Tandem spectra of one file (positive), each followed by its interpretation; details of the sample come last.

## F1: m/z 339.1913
Large [over 40%]: 70.0660 [C4H8N+]	86.0972 [C5H12N+]	111.0447 [C6H7O2+]	115.0871 [C5H11N2O+]	177.0548 [C10H9O3+ (loss of C7H18N2O2)]	244.1185 [C11H18NO5+ (loss of C6H9N)]	294.1245	321.1819 [C17H25N2O4+ (loss of H2O)]	339.1953 [precursor]. Medium [10 to 40%]: 197.1290 [C10H17N2O2+ (loss of C7H10O3)]	208.0608 [C10H10NO4+ (loss of C7H17NO)]	261.1235	312.1355	321.1448.
-> C17H27N2O5+; most likely C17H26N2O5 as [M+H]+. No structure assigned. RT = 7.4 min.
Chance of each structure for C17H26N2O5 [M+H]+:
- OCc1ccc(CNC2C3COC(O3)C(N3CCCCC3)C2O)o1 (11%)
- something else (89%)

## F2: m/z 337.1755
Large [over 40%]: 183.0923 [C12H11N2+ (loss of C5H14O5)]	192.1023 [C11H14NO2+ (loss of C6H11NO3)]	337.1772 [precursor]. Medium [10 to 40%]: 70.0660 [C4H8N+]	109.0291 [C6H5O2+]	165.1028 [C9H13N2O+ (loss of C8H12O4)]	178.0866 [C10H12NO2+ (loss of C7H13NO3)]	184.0994 [C12H12N2+•]	210.1133 [C11H16NO3+ (loss of C6H9NO2)]	228.0896	259.1088 [C14H15N2O3+ (loss of C3H10O2)]	291.1721 [C16H23N2O3+ (loss of CH2O2)]	296.1139	301.1198.
-> The ion is C17H25N2O5+. RT = 7.4 min

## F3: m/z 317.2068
Large [over 40%]: 158.1181 [C8H16NO2+ (loss of C7H13NO3)]. Medium [10 to 40%]: 70.0661 [C4H8N+]	86.0973 [C5H12N+]. Small [up to 10%]: 72.0817 [C4H10N+]	81.0341 [C5H5O+]	88.0765 [C4H10NO+]	132.1025 [C6H14NO2+ (loss of C9H15NO3)]	140.1074 [C8H14NO+ (loss of C7H15NO4)]	253.1556 [C13H21N2O3+ (loss of C2H8O2)]	271.1049	271.1675	299.1050	300.1258.
-> C15H29N2O5+; most likely C15H28N2O5 as [M+H]+. No structure assigned. RT = 7.4 min

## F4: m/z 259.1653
Large [over 40%]: 120.0813 [C8H10N+ (loss of C4H13NO4)]	213.1237 [C10H17N2O3+ (loss of C2H6O)]. Medium [10 to 40%]: 70.0658 [C4H8N+ (loss of C8H15NO4)]	84.0451 [C4H6NO+ (loss of C8H17NO3)]	84.0815 [C5H10N+ (loss of C7H13NO4)]	86.0972 [C5H12N+ (loss of C7H11NO4)]	97.0291 [C5H5O2+ (loss of C7H18N2O2)]	100.1127 [C6H14N+ (loss of C6H9NO4)]	112.0761 [C6H10NO+ (loss of C6H13NO3)]	129.1027 [C6H13N2O+ (loss of C6H10O3)]	157.0611 [C6H9N2O3+ (loss of C6H14O)]	175.1083 [C7H15N2O3+ (loss of C5H8O)]	185.1289 [C9H17N2O2+ (loss of C3H6O2)]	231.1136.
-> The ion is C12H23N2O4+. RT = 7.4 min

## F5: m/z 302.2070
Large [over 40%]: 86.0972 [C5H12N+]	144.1024 [C7H14NO2+ (loss of C7H14N2O2)]. Medium [10 to 40%]: 70.0660 [C4H8N+]	72.0816 [C4H10N+]	128.1074 [C7H14NO+ (loss of C7H14N2O3)]	158.0969 [C11H12N+ (loss of C3H16N2O4)]	185.1654 [C10H21N2O+ (loss of C4H7NO3)]	189.1239 [C8H17N2O3+ (loss of C6H11NO)]	285.1247. Small [up to 10%]: 96.0450 [C5H6NO+]	138.0920 [C8H12NO+ (loss of C6H16N2O3)]	143.1182 [C7H15N2O+ (loss of C7H13NO3)]	148.0610 [C5H10NO4+ (loss of C9H18N2)]	157.1343 [C8H17N2O+ (loss of C6H11NO3)].
-> C14H28N3O4+; most likely C14H27N3O4 as [M+H]+. No structure assigned. RT = 7.4 min

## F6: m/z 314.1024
Large [over 40%]: 96.0451 [C5H6NO+]	189.0552 [C11H9O3+ (loss of C6H7NO2)]	314.1030 [precursor]. Medium [10 to 40%]: 70.0659 [C4H8N+]	86.0972	93.0342 [C6H5O+]	105.0705 [C8H9+]	120.0812 [C8H10N+ (loss of C9H6O5)]	126.0556 [C6H8NO2+ (loss of C11H8O3)]	133.0654 [C9H9O+ (loss of C8H7NO4)]	146.0970 [C10H12N+ (loss of C7H4O5)]	192.1024	197.1290	269.1280.
-> Tentative composition C17H16NO5+. RT = 7.4 min

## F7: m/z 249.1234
Large [over 40%]: 249.1234 [precursor]. Medium [10 to 40%]: 70.0660 [C4H8N+ (loss of C9H9NO3)]	91.0549 [C7H7+ (loss of C6H10N2O3)]	120.0814 [C8H10N+ (loss of C5H7NO3)]	147.0920 [C9H11N2+ (loss of C4H6O3)]	203.1183 [C12H15N2O+ (loss of CH2O2)]	204.0655 [C11H10NO3+ (loss of C2H7N)]	227.0498	231.1126	231.1433	232.1448. Small [up to 10%]: 86.0971 [C5H12N+ (loss of C8H5NO3)]	175.0901	221.1309.
-> The ion is C13H17N2O3+. RT = 7.4 min

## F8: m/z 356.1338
Large [over 40%]: 166.0868 [C9H12NO2+ (loss of C7H10O6)]	212.0923 [C10H14NO4+ (loss of C6H8O4)]	296.1139 [C14H18NO6+ (loss of C2H4O2)]	338.1237 [C16H20NO7+ (loss of H2O)]. Medium [10 to 40%]: 70.0660 [C4H8N+]	81.0342 [C5H5O+]	86.0972 [C5H12N+]	97.0291 [C5H5O2+]	99.0447 [C5H7O2+]	154.0868 [C8H12NO2+]	224.0922 [C11H14NO4+ (loss of C5H8O4)]	253.1552	280.1742	310.1296 [C15H20NO6+ (loss of CH2O2)].
-> The ion is C16H22NO8+. RT = 7.4 min

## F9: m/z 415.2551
Large [over 40%]: 72.0816 [C4H10N+]. Medium [10 to 40%]: 86.0972 [C5H12N+]	116.0712 [C5H10NO2+]	183.1134 [C9H15N2O2+]	201.1239 [C9H17N2O3+]	215.1397 [C10H19N2O3+]. Small [up to 10%]: 70.0659 [C4H8N+]	173.1292 [C8H17N2O2+]	282.1822 [C14H24N3O3+ (loss of C5H11NO3)].
-> C19H35N4O6+; most likely C19H34N4O6 as [M+H]+. No structure assigned. RT = 7.4 min.
Chance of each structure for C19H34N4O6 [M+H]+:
- CCC(C)C(N)C(=O)NC(CO)C(=O)NC(C(=O)N1CCCC1C(=O)O)C(C)C (in silico) (16%)
- something else (84%)

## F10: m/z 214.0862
Large [over 40%]: 154.0655 [C11H8N+ (loss of C2H4O2)]	168.0811 [C12H10N+ (loss of CH2O2)]	214.0868 [precursor]. Medium [10 to 40%]: 196.0760 [C13H10NO+ (loss of H2O)]. Small [up to 10%]: 169.0880	170.0969 [C12H12N+ (loss of CO2)]	172.0762 [C11H10NO+ (loss of C2H2O)]	178.1062	186.0744	196.1161.
-> The ion is C13H12NO2+. RT = 7.4 min

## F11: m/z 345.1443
Large [over 40%]: 136.0397 [C7H6NO2+]	345.1451 [precursor]. Small [up to 10%]: 70.0660 [C4H8N+]	72.0816 [C4H10N+]	86.0972 [C5H12N+]	96.0451 [C5H6NO+]	105.0705 [C8H9+]	301.1195 [C16H17N2O4+ (loss of C2H4O)].
-> C18H21N2O5+; most likely C18H20N2O5 as [M+H]+. No structure assigned. RT = 7.4 min

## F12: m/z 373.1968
Large [over 40%]: 70.0660 [C4H8N+]	279.1713 [C15H23N2O3+ (loss of C2H6O4)]	355.1873 [C17H27N2O6+ (loss of H2O)]. Medium [10 to 40%]: 72.0816 [C4H10N+]	81.0342 [C5H5O+]	84.0452 [C4H6NO+]	86.0973 [C5H12N+]	96.0451 [C5H6NO+]	102.0557 [C4H8NO2+]	116.0712 [C5H10NO2+]	120.0808 [C8H10N+]	131.0491 [C9H7O+]	214.1081 [C10H16NO4+ (loss of C7H13NO3)]	355.1303.
-> C17H29N2O7+; most likely C17H28N2O7 as [M+H]+. No structure assigned. RT = 7.4 min

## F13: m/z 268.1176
Large [over 40%]: 194.1180 [C11H16NO2+ (loss of C2H2O3)]. Medium [10 to 40%]: 125.0478 [C6H7NO2+•]	138.0552 [C7H8NO2+ (loss of C6H10O3)]	166.1230 [C10H16NO+ (loss of C3H2O4)]	199.1082	222.1608	250.0715	250.1088 [C13H16NO4+ (loss of H2O)]	268.1211 [precursor]. Small [up to 10%]: 70.0660 [C4H8N+ (loss of C9H10O5)]	86.0972 [C5H12N+ (loss of C8H6O5)]	180.1024 [C10H14NO2+ (loss of C3H4O3)]	222.1124	251.1404.
-> C13H18NO5+; most likely C13H17NO5 as [M+H]+. No structure assigned. Likely class: Carboxylic acids and derivatives. RT = 7.4 min

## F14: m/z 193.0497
Large [over 40%]: 103.0549 [C8H7+ (loss of C2H2O4)]	121.0653 [C8H9O+ (loss of C2O3)]. Medium [10 to 40%]: 55.0187 [C3H3O+ (loss of C7H6O3)]	79.0550 [C6H7+ (loss of C4H2O4)]	81.0343 [C5H5O+ (loss of C5H4O3)]	91.0550 [C7H7+ (loss of C3H2O4)]	93.0706 [C7H9+ (loss of C3O4)]	123.0446	131.0497 [C9H7O+ (loss of CH2O3)]	149.0602 [C9H9O2+ (loss of CO2)]	165.0552 [C9H9O3+ (loss of CO)]. Small [up to 10%]: 147.0446 [C9H7O2+ (loss of CH2O2)]	147.0920	193.0498 [precursor].
-> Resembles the [M+H-H2O]+ spectrum of Genipin (COC(=O)C1=COC(O)C2C(CO)=CCC12, m/z 209.0808); the precursor differs by -CH4. (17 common, 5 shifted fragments) That gives C10H9O4+. Treat the relationship as a lead only. RT = 7.4 min

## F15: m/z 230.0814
Large [over 40%]: 158.0968 [C11H12N+ (loss of C2O3)]	188.0711 [C11H10NO2+ (loss of C2H2O)]. Medium [10 to 40%]: 130.0656 [C9H8N+ (loss of C4H4O3)]	168.0813 [C12H10N+ (loss of CH2O3)]	214.0868	230.0808 [precursor]. Small [up to 10%]: 74.0244 [C2H4NO2+ (loss of C11H8O)]	86.0972	144.0813 [C10H10N+ (loss of C3H2O3)]	146.0604 [C9H8NO+ (loss of C4H4O2)]	154.0655 [C11H8N+ (loss of C2H4O3)].
-> The ion is C13H12NO3+. RT = 7.4 min

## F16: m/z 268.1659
Large [over 40%]: 194.1182 [C11H16NO2+ (loss of C2H6N2O)]	268.1665 [precursor]. Medium [10 to 40%]: 199.1082 [C9H15N2O3+ (loss of C4H7N)]	222.1609 [C12H20N3O+ (loss of CH2O2)]. Small [up to 10%]: 70.0660 [C4H8N+ (loss of C9H14N2O3)]	86.0972 [C5H12N+ (loss of C8H10N2O3)]	125.0477 [C6H7NO2+•]	138.0555 [C7H8NO2+ (loss of C6H14N2O)]	166.1232 [C10H16NO+ (loss of C3H6N2O2)]	180.1021 [C10H14NO2+ (loss of C3H8N2O)]	222.1131 [C12H16NO3+ (loss of CH6N2)]	223.0609	250.0713	250.1088.
-> The ion is C13H22N3O3+. RT = 7.4 min

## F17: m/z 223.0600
Large [over 40%]: 205.0500 [C11H9O4+ (loss of H2O)]	223.0608 [precursor]. Medium [10 to 40%]: 177.0553 [C10H9O3+ (loss of CH2O2)]. Small [up to 10%]: 125.0239 [C6H5O3+ (loss of C5H6O2)]	206.0535.
-> C11H11O5+; most likely C11H10O5 as [M+H]+. No structure assigned. RT = 7.4 min

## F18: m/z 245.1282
Large [over 40%]: 96.0451 [C5H6NO+ (loss of C9H11NO)]	97.0484	131.0496 [C9H7O+ (loss of C5H10N2O)]	132.0530. Medium [10 to 40%]: 70.0659 [C4H8N+ (loss of C10H9NO2)]	103.0549 [C8H7+ (loss of C6H10N2O2)]	104.0582	107.0498 [C7H7O+ (loss of C7H10N2O)]	108.0530	149.0601 [C9H9O2+ (loss of C5H8N2)]	150.0636	245.1276 [precursor]. Small [up to 10%]: 81.0343 [C5H5O+ (loss of C9H12N2O)]	150.0918 [C9H12NO+ (loss of C5H5NO)].
-> The ion is C14H17N2O2+. RT = 7.4 min.
Chance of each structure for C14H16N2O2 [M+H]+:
- cyclo(L-Phe-D-Pro), O=C1NC(Cc2ccccc2)C(=O)N2CCCC12 (13%)
- N-(2-oxopiperidin-3-yl)-3-phenylprop-2-enamide, O=C(C=Cc1ccccc1)NC1CCCNC1=O (3%)
- something else (84%)

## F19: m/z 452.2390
Large [over 40%]: 144.1024 [C7H14NO2+]. Medium [10 to 40%]: 243.1710 [C12H23N2O3+]	452.2375 [precursor]. Small [up to 10%]: 70.0659 [C4H8N+]	72.0816 [C4H10N+]	86.0972 [C5H12N+]	130.0867 [C6H12NO2+]	162.0768 [C6H12NO4+].
-> C22H34N3O7+; most likely C22H33N3O7 as [M+H]+. No structure assigned. Likely class: Carboxylic acids and derivatives. RT = 7.4 min

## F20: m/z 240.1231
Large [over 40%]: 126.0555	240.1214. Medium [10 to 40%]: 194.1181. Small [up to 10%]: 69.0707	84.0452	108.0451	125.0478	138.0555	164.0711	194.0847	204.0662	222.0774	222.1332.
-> Unknown. RT = 7.4 min

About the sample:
Source given for the study: cereal vinegar sediment (food)
MS platform: Q Exactive HF-X
Material: cereal vinegar sediment
Extract: 80% methanol
Method: positive mode, HSS T3, Q Exactive HF-X
Project: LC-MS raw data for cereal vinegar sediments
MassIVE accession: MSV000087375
